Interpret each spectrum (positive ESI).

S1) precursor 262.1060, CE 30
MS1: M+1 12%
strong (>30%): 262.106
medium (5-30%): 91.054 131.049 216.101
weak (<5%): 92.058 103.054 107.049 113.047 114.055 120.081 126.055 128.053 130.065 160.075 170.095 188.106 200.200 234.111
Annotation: Peaks explained: 216.101 C13H14NO2+, 188.106 C12H14NO+, 131.049 C9H7O+, 91.054 C7H7+. Likely formula C14H15NO4 ([M+H]+, ion C14H16NO4+). RT = 9.2 min

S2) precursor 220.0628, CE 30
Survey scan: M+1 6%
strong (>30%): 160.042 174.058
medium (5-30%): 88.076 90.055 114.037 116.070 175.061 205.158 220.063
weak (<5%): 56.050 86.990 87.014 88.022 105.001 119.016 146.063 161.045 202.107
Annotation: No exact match. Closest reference: a known compound, CC(NC(CCS)C(=O)O)C(=O)O ([M+H]+ 208.0638), shifted by +12.0000 (+C). Likely C8H13NO4S, observed as [M+H]+. The link is tentative. RT = 9.2 min

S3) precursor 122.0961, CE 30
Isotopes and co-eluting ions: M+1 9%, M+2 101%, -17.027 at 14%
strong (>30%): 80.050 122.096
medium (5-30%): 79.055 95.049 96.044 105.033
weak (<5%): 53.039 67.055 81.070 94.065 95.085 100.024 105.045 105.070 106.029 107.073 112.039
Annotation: Assigned ions: 80.050 C5H6N+, 79.055 C6H7+. Ion formula C8H12N+; adduct and structure open. RT = 9.2 min

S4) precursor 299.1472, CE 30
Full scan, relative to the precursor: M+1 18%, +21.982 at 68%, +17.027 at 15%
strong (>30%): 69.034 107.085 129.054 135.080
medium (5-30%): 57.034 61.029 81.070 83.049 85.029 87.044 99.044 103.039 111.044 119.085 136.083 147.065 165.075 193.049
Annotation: Fragments: 135.080 C9H11O+, 69.034 C4H5O+. Likely formula C15H22O6 ([M+H]+, ion C15H23O6+). RT = 9.2 min.
Possible structures for C15H22O6 [M+H]+ (probability): Cc1ccc(C2OCC(O)C(C(O)C(O)CO)O2)cc1C 14% | Cc1ccc(C2OC(CO)C(O)C(C(O)CO)O2)cc1C 11% | Cc1ccc(C2OCC(O)C(C(O)C(O)CO)O2)c(C)c1 5% | other 70%

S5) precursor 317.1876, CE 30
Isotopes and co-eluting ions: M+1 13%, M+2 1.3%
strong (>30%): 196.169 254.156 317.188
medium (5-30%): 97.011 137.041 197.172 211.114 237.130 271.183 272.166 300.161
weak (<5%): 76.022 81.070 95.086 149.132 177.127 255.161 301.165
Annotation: Assigned ions: 254.156 C14H24NOS+, 196.169 C12H22NO+. Likely formula C15H28N2O3S ([M+H]+, ion C15H29N2O3S+). Likely class: Carboxylic acids and derivatives. RT = 9.1 min

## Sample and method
Source: Homo sapiens
This injection: treatment: nicotinamide 10 mM for 6 h, then pyruvate deprivation; time: 72 h pyruvate deprivation; genotype: SIRT3 knockdown (shSIRT3); method: positive mode, HSS T3 reversed phase; strain: RKO; material: colorectal cancer cells
Dataset: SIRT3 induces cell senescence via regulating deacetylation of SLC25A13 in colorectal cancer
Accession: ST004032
